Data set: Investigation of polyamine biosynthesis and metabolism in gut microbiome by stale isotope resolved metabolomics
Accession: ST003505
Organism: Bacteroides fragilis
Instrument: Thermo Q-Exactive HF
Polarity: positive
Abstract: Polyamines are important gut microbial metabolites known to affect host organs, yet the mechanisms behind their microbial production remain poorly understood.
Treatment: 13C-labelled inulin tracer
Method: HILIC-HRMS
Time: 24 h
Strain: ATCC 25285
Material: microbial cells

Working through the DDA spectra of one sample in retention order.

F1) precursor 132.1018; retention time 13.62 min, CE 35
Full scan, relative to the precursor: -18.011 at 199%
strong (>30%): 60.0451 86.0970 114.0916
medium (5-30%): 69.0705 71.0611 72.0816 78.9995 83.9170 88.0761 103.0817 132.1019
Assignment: C6H14NO2+; most likely C6H13NO2 as [M+H]+. No structure assigned. Estimated probability 0.93.
Chance of each structure for C6H13NO2 [M+H]+: N-(1-hydroxybutyl)acetamide, CCCC(O)NC(C)=O, p=15%; Leucine, CC(C)CC(N)C(=O)O, p=3%; something else, p=82%
Fragment ions: 132.1019 precursor; 114.0916 C6H12NO+; 88.0761 C4H10NO+; 86.0970 C5H12N+; 72.0816 C4H10N+; 69.0705 C5H9+; 60.0451 C2H6NO+

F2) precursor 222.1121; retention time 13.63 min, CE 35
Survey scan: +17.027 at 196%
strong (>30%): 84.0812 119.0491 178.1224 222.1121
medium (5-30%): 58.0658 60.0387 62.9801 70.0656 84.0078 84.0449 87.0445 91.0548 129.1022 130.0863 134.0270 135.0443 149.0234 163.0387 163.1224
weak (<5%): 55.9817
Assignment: The ion is C12H16NO3+. Estimated probability 0.99.
Fragment ions: 222.1121 precursor; 178.1224 C11H16NO+; 163.0387 C9H7O3+; 149.0234 C8H5O3+; 135.0443 C8H7O2+; 130.0863 C6H12NO2+; 119.0491 C8H7O+; 91.0548 C7H7+; 87.0445 C4H7O2+; 84.0812 C5H10N+; 84.0449 C4H6NO+; 84.0078 C3H2NO2+; 70.0656 C4H8N+; 58.0658 C3H8N+

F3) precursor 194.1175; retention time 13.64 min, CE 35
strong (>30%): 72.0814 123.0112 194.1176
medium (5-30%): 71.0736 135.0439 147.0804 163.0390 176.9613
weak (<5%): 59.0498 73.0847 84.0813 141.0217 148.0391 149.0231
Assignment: The ion is C11H16NO2+. Estimated probability 1.00.
Fragment ions: 194.1176 precursor; 147.0804 C10H11O+; 135.0439 C8H7O2+; 84.0813 C5H10N+; 72.0814 C4H10N+

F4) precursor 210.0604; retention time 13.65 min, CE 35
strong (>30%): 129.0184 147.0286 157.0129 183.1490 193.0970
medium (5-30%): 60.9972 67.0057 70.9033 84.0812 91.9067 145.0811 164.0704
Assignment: The ion is C6H12NO7+. Estimated probability 1.00.
Fragment ions: 157.0129 C6H5O5+; 147.0286 C5H7O5+; 129.0184 C5H5O4+

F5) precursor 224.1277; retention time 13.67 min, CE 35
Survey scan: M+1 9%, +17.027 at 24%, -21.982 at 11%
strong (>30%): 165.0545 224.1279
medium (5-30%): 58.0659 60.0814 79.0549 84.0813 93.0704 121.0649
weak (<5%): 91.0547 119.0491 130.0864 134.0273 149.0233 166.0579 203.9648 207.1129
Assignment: The ion is C12H18NO3+. Estimated probability 1.00.
Fragment ions: 224.1279 precursor; 165.0545 C9H9O3+; 130.0864 C6H12NO2+; 121.0649 C8H9O+; 119.0491 C8H7O+; 93.0704 C7H9+; 84.0813 C5H10N+; 79.0549 C6H7+; 60.0814 C3H10N+; 58.0659 C3H8N+

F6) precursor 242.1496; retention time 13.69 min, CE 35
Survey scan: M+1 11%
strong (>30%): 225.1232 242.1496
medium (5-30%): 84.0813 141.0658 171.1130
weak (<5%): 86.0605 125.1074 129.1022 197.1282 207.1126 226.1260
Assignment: C11H20N3O3+; most likely C11H19N3O3 as [M+H]+. No structure assigned. Class: Carboxylic acids and derivatives. Estimated probability 0.74.
Chance of each structure for C11H19N3O3 [M+H]+: CC(C)CC1NC(=O)C(CCC(N)=O)NC1=O, p=14%; NCCCCC1NC(=O)C2CC(O)CN2C1=O (in silico), p=13%; something else, p=73%
Fragment ions: 242.1496 precursor; 225.1232 C11H17N2O3+; 197.1282 C10H17N2O2+; 171.1130 C8H15N2O2+; 141.0658 C6H9N2O2+; 125.1074 C7H13N2+; 84.0813 C5H10N+

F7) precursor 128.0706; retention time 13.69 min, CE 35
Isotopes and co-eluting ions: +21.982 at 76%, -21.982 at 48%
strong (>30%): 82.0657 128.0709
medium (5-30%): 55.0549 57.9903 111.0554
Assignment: The ion is C6H10NO2+. Estimated probability 1.00.
Chance of each structure: O=C(O)C1=NCCCC1 as [M+H]+, p=15%; Isoguvacine, O=C(O)C1=CCNCC1 as [M+H]+, p=7%; O=C(O)C1CCC(O)CN1 as [M+H-H2O]+, p=4%; 4-Methylene-proline, C=C1CNC(C(=O)O)C1 as [M+H]+, p=4%; something else, p=70%
Fragment ions: 128.0709 precursor; 82.0657 C5H8N+; 55.0549 C4H7+

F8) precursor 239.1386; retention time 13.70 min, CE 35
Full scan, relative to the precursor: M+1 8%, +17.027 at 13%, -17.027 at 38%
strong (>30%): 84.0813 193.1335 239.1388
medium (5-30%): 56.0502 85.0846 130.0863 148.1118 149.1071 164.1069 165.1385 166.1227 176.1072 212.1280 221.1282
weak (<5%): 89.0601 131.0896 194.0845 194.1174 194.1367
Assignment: The ion is C12H19N2O3+. Estimated probability 0.99.
Fragment ions: 239.1388 precursor; 221.1282 C12H17N2O2+; 212.1280 C11H18NO3+; 193.1335 C11H17N2O+; 176.1072 C11H14NO+; 166.1227 C10H16NO+; 165.1385 C10H17N2+; 164.1069 C10H14NO+; 149.1071 C9H13N2+; 148.1118 C10H14N+; 130.0863 C6H12NO2+; 84.0813 C5H10N+; 56.0502 C3H6N+

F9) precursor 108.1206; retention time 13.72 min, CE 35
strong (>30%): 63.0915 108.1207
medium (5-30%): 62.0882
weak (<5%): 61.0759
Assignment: Unassigned.

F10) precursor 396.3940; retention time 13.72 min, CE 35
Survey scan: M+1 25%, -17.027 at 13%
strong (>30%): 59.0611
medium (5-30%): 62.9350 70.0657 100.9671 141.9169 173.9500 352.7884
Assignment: The ion is C24H50N3O+. Another ion of the same compound would help confirm this. Estimated probability 0.95.
Fragment ions: 70.0657 C4H8N+; 59.0611 C2H7N2+

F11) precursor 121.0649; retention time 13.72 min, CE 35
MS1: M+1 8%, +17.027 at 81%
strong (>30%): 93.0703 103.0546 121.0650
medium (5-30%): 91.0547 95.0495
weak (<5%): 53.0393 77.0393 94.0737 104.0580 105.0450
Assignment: The ion is C8H9O+. Estimated probability 1.00.
Fragment ions: 121.0650 precursor; 103.0546 C8H7+; 95.0495 C6H7O+; 93.0703 C7H9+; 91.0547 C7H7+; 53.0393 C4H5+

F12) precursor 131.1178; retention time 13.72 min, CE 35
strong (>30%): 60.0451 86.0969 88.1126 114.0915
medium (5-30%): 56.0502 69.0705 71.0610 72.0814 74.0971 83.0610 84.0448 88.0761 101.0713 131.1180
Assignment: C6H15N2O+; most likely C6H14N2O as [M+H]+. No structure assigned. Estimated probability 0.98.
Chance of each structure for C6H14N2O [M+H]+: N-acetylputrescine, CC(=O)NCCCCN, p=27%; something else, p=73%
Fragment ions: 131.1180 precursor; 114.0915 C6H12NO+; 101.0713 C4H9N2O+; 88.1126 C5H14N+; 88.0761 C4H10NO+; 86.0969 C5H12N+; 83.0610 C4H7N2+; 74.0971 C4H12N+; 72.0814 C4H10N+; 71.0610 C3H7N2+; 69.0705 C5H9+; 60.0451 C2H6NO+; 56.0502 C3H6N+

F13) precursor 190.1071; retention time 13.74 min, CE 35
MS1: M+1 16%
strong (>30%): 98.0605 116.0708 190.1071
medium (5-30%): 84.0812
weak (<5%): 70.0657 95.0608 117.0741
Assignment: The ion is C8H16NO4+. Estimated probability 1.00.
Fragment ions: 190.1071 precursor; 116.0708 C5H10NO2+; 98.0605 C5H8NO+; 84.0812 C5H10N+

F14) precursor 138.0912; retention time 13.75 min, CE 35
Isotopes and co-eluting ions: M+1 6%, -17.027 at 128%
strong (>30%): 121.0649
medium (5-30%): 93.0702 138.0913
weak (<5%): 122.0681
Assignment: The ion is C8H12NO+. Class: Benzene and substituted derivatives. Estimated probability 1.00.
Fragment ions: 138.0913 precursor; 121.0649 C8H9O+; 93.0702 C7H9+

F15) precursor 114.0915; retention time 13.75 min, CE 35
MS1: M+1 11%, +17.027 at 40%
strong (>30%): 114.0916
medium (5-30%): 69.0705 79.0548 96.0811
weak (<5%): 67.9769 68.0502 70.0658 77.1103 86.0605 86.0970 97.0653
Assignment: The ion is C6H12NO+. Estimated probability 0.99.
Fragment ions: 114.0916 precursor; 97.0653 C6H9O+; 96.0811 C6H10N+; 86.0970 C5H12N+; 86.0605 C4H8NO+; 79.0548 C6H7+; 70.0658 C4H8N+; 69.0705 C5H9+; 68.0502 C4H6N+

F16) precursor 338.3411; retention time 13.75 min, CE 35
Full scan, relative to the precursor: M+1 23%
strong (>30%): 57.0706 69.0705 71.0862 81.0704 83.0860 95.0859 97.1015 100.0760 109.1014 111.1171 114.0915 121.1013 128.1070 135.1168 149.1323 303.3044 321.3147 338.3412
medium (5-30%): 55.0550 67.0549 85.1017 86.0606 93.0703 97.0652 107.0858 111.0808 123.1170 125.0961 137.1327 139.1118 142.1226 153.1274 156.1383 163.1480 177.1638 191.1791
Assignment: The ion is C22H44NO+. Estimated probability 1.00.
Fragment ions: 338.3412 precursor; 321.3147 C22H41O+; 303.3044 C22H39+; 177.1638 C13H21+; 163.1480 C12H19+; 156.1383 C9H18NO+; 153.1274 C10H17O+; 149.1323 C11H17+; 142.1226 C8H16NO+; 139.1118 C9H15O+; 137.1327 C10H17+; 135.1168 C10H15+; 128.1070 C7H14NO+; 125.0961 C8H13O+; 123.1170 C9H15+; 121.1013 C9H13+; 114.0915 C6H12NO+; 111.1171 C8H15+; 111.0808 C7H11O+; 109.1014 C8H13+; 107.0858 C8H11+; 100.0760 C5H10NO+; 97.1015 C7H13+; 97.0652 C6H9O+; 95.0859 C7H11+; 93.0703 C7H9+; 86.0606 C4H8NO+; 85.1017 C6H13+; 83.0860 C6H11+; 81.0704 C6H9+; 71.0862 C5H11+; 69.0705 C5H9+; 67.0549 C5H7+; 57.0706 C4H9+; 55.0550 C4H7+

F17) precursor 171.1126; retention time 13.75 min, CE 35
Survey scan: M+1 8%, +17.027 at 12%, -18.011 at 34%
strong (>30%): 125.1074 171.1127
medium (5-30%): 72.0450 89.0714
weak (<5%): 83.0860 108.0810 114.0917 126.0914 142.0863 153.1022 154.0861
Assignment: The ion is C8H15N2O2+. Estimated probability 0.99.
Fragment ions: 171.1127 precursor; 154.0861 C8H12NO2+; 153.1022 C8H13N2O+; 126.0914 C7H12NO+; 125.1074 C7H13N2+; 89.0714 C3H9N2O+; 83.0860 C6H11+; 72.0450 C3H6NO+

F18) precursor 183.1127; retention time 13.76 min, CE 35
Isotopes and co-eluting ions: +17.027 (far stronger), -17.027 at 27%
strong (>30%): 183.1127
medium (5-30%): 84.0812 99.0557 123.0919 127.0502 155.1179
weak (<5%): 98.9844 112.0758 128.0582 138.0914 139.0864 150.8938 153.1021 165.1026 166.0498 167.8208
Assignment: The ion is C9H15N2O2+. Estimated probability 0.96.
Fragment ions: 183.1127 precursor; 165.1026 C9H13N2O+; 155.1179 C8H15N2O+; 153.1021 C8H13N2O+; 139.0864 C7H11N2O+; 138.0914 C8H12NO+; 127.0502 C5H7N2O2+; 123.0919 C7H11N2+; 112.0758 C6H10NO+; 99.0557 C4H7N2O+; 84.0812 C5H10N+
